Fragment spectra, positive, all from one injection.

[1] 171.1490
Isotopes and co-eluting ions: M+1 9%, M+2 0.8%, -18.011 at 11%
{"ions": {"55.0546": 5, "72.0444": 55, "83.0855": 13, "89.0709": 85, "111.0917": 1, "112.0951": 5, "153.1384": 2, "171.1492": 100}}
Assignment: C9H19N2O+; most likely C9H18N2O as [M+H]+. No structure assigned. (p = 0.91). tR 44.8 min.
Fragment ions: 55.0546 C4H7+; 72.0444 C3H6NO+; 83.0855 C6H11+; 89.0709 C3H9N2O+; 171.1492 C9H19N2O+ (precursor)
Chance of each structure for C9H18N2O [M+H]+: 28% 3-Cyclohexyl-1,1-dimethylurea, CN(C)C(=O)NC1CCCCC1; 72% other

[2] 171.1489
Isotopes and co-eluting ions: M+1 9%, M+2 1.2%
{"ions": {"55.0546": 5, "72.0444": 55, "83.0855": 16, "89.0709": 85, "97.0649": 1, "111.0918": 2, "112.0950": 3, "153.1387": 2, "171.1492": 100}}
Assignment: C9H19N2O+; most likely C9H18N2O as [M+H]+. No structure assigned. (p = 0.91). tR 44.9 min.
Fragment ions: 55.0546 C4H7+; 72.0444 C3H6NO+; 83.0855 C6H11+; 89.0709 C3H9N2O+; 171.1492 C9H19N2O+ (precursor)
Chance of each structure for C9H18N2O [M+H]+: 28% 3-Cyclohexyl-1,1-dimethylurea, CN(C)C(=O)NC1CCCCC1; 72% other

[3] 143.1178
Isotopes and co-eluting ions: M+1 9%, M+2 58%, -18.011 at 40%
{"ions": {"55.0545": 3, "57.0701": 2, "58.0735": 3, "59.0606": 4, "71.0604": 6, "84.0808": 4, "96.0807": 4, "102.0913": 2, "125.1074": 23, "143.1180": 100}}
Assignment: Ion formula C7H15N2O+; adduct and structure open. (p = 0.92). tR 44.8 min.
Fragment ions: 55.0545 C4H7+; 57.0701 C4H9+; 59.0606 C2H7N2+; 71.0604 C3H7N2+; 84.0808 C5H10N+; 96.0807 C6H10N+; 102.0913 C5H12NO+; 125.1074 C7H13N2+; 143.1180 C7H15N2O+ (precursor)

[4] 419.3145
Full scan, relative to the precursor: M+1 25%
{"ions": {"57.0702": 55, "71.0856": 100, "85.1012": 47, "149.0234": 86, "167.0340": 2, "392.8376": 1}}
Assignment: Level 4: C26H43O4+. tR 44.8 min.
Fragment ions: 57.0702 C4H9+; 71.0856 C5H11+; 85.1012 C6H13+; 149.0234 C8H5O3+

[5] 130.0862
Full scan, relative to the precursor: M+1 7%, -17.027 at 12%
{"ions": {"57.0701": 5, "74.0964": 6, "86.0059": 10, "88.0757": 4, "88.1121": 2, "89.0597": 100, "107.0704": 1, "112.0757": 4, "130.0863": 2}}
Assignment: Ion formula C6H12NO2+; adduct and structure open. (p = 0.98). tR 44.9 min.
Fragment ions: 57.0701 C4H9+; 74.0964 C4H12N+; 89.0597 C4H9O2+; 130.0863 C6H12NO2+ (precursor)

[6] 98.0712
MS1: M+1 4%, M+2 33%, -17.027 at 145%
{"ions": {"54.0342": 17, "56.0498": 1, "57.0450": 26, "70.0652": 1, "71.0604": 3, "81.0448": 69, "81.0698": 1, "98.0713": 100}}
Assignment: Ion formula C4H8N3+; adduct and structure open. (p = 1.00). tR 44.8 min.
Fragment ions: 54.0342 C3H4N+; 57.0450 C2H5N2+; 71.0604 C3H7N2+; 81.0448 C4H5N2+; 98.0713 C4H8N3+ (precursor)

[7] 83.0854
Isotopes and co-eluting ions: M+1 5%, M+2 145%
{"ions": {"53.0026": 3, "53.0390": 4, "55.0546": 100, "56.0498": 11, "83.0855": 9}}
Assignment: Ion formula C6H11+; adduct and structure open. (p = 0.99). tR 44.7 min.
Fragment ions: 55.0546 C4H7+; 83.0855 C6H11+ (precursor)

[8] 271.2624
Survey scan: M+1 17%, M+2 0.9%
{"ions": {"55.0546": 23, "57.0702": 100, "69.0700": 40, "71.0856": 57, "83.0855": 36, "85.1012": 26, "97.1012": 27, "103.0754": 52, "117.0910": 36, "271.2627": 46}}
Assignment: C17H35O2+; most likely C17H34O2 as [M+H]+. No structure assigned. Class: Fatty Acyls. (p = 0.96). tR 44.9 min.
Fragment ions: 55.0546 C4H7+; 57.0702 C4H9+; 69.0700 C5H9+; 71.0856 C5H11+; 83.0855 C6H11+; 85.1012 C6H13+; 97.1012 C7H13+; 103.0754 C5H11O2+; 117.0910 C6H13O2+; 271.2627 C17H35O2+ (precursor)
Chance of each structure for C17H34O2 [M+H]+: 19% Methyl hexadecanoate, CCCCCCCCCCCCCCCC(=O)OC; 81% other

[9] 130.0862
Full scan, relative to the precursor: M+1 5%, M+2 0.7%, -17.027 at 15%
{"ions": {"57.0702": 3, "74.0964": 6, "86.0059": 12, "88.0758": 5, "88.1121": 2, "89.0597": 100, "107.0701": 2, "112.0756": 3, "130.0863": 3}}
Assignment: Ion formula C6H12NO2+; adduct and structure open. (p = 0.98). tR 44.7 min.
Fragment ions: 74.0964 C4H12N+; 88.0758 C4H10NO+; 89.0597 C4H9O2+; 130.0863 C6H12NO2+ (precursor)

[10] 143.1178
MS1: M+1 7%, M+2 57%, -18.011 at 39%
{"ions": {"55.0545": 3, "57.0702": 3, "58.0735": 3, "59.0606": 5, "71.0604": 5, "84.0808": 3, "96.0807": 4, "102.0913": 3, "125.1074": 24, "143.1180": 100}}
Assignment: Ion formula C7H15N2O+; adduct and structure open. (p = 0.92). tR 44.7 min.
Fragment ions: 55.0545 C4H7+; 57.0702 C4H9+; 59.0606 C2H7N2+; 71.0604 C3H7N2+; 84.0808 C5H10N+; 96.0807 C6H10N+; 102.0913 C5H12NO+; 125.1074 C7H13N2+; 143.1180 C7H15N2O+ (precursor)

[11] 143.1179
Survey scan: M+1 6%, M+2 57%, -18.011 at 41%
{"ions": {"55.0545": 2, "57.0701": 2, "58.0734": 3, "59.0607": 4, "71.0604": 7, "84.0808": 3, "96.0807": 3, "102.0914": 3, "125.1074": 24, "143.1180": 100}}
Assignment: Ion formula C7H15N2O+; adduct and structure open. (p = 0.92). tR 44.9 min.
Fragment ions: 55.0545 C4H7+; 57.0701 C4H9+; 59.0607 C2H7N2+; 71.0604 C3H7N2+; 84.0808 C5H10N+; 96.0807 C6H10N+; 102.0914 C5H12NO+; 125.1074 C7H13N2+; 143.1180 C7H15N2O+ (precursor)

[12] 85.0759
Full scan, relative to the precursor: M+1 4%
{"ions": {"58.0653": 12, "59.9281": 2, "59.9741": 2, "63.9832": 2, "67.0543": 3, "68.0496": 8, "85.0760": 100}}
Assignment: Ion formula C4H9N2+; adduct and structure open. (p = 1.00). tR 44.9 min.
Fragment ions: 58.0653 C3H8N+; 68.0496 C4H6N+; 85.0760 C4H9N2+ (precursor)
Chance of each structure for C4H8N2 [M+H]+: 6% 4-aminobutanenitrile, N#CCCCN; 4% 2-methylpropane-1,3-diimine, CC(C=N)C=N; 90% other

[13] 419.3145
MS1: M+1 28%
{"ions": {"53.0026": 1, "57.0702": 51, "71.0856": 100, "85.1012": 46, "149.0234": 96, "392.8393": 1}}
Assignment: Formula only (level 4): ion C26H43O4+; adduct uncertain. tR 44.9 min.
Fragment ions: 57.0702 C4H9+; 71.0856 C5H11+; 85.1012 C6H13+; 149.0234 C8H5O3+

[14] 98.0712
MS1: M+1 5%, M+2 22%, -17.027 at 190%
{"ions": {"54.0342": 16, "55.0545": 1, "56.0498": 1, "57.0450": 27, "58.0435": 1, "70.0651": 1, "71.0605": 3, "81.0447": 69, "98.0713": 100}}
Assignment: Ion formula C4H8N3+; adduct and structure open. (p = 1.00). tR 45.0 min.
Fragment ions: 54.0342 C3H4N+; 57.0450 C2H5N2+; 81.0447 C4H5N2+; 98.0713 C4H8N3+ (precursor)

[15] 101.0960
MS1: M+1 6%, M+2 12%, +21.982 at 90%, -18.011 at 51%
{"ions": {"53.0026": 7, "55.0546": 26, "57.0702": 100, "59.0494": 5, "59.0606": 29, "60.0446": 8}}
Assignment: C6H13O+; most likely C6H12O as [M+H]+. No structure assigned. Class: Organooxygen compounds. (p = 0.91). tR 44.8 min.
Fragment ions: 55.0546 C4H7+; 57.0702 C4H9+; 59.0494 C3H7O+
Chance of each structure: 16% n-Butyl vinyl ether, C=COCCCC as [M+H]+; 4% 2-Butoxyethanol, CCCCOCCO as [M+H-H2O]+; 4% 1-ethenoxy-2-methylpropane, C=COCC(C)C as [M+H]+; 3% 3-methylpentanal, CCC(C)CC=O as [M+H]+; 3% 3,3-Dimethylbutyraldehyde, CC(C)(C)CC=O as [M+H]+; 70% other

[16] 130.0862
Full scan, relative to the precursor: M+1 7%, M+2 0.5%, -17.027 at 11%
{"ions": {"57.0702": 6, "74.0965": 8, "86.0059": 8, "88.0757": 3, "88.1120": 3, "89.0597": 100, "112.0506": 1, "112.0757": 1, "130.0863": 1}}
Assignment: Ion formula C6H12NO2+; adduct and structure open. (p = 0.98). tR 45.0 min.
Fragment ions: 57.0702 C4H9+; 74.0965 C4H12N+; 89.0597 C4H9O2+; 130.0863 C6H12NO2+ (precursor)

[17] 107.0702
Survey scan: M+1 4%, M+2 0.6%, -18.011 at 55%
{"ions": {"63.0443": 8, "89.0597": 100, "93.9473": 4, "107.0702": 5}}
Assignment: Ion formula C4H11O3+; adduct and structure open. (p = 1.00). tR 45.0 min.
Fragment ions: 63.0443 C2H7O2+; 89.0597 C4H9O2+; 107.0702 C4H11O3+ (precursor)
Chance of each structure for C4H10O3 [M+H]+: 11% Diethylene glycol, OCCOCCO; 6% 1,2,4-Butanetriol, OCCC(O)CO; 83% other

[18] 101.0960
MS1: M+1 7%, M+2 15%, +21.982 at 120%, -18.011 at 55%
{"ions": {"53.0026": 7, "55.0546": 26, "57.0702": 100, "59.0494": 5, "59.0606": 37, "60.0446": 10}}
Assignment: C6H13O+; most likely C6H12O as [M+H]+. No structure assigned. Class: Organooxygen compounds. (p = 0.91). tR 44.9 min.
Fragment ions: 55.0546 C4H7+; 57.0702 C4H9+; 59.0494 C3H7O+
Chance of each structure: 16% n-Butyl vinyl ether, C=COCCCC as [M+H]+; 4% 2-Butoxyethanol, CCCCOCCO as [M+H-H2O]+; 4% 1-ethenoxy-2-methylpropane, C=COCC(C)C as [M+H]+; 3% 3-methylpentanal, CCC(C)CC=O as [M+H]+; 3% 3,3-Dimethylbutyraldehyde, CC(C)(C)CC=O as [M+H]+; 70% other

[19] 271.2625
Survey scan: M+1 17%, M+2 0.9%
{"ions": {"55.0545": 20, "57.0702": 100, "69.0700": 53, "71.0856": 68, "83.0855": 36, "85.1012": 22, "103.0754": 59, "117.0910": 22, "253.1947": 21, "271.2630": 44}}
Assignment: C17H35O2+; most likely C17H34O2 as [M+H]+. No structure assigned. Class: Fatty Acyls. (p = 0.96). tR 44.8 min.
Fragment ions: 55.0545 C4H7+; 57.0702 C4H9+; 69.0700 C5H9+; 71.0856 C5H11+; 83.0855 C6H11+; 85.1012 C6H13+; 103.0754 C5H11O2+; 117.0910 C6H13O2+; 271.2630 C17H35O2+ (precursor)
Chance of each structure for C17H34O2 [M+H]+: 19% Methyl hexadecanoate, CCCCCCCCCCCCCCCC(=O)OC; 81% other

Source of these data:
MS platform: Thermo Exactive Plus Orbitrap
Method: HILIC, positive mode
Run type: blank
Title: Innate immune and metabolic signaling retain damaged mitochondria at cell membranes for mitoxyperilysis
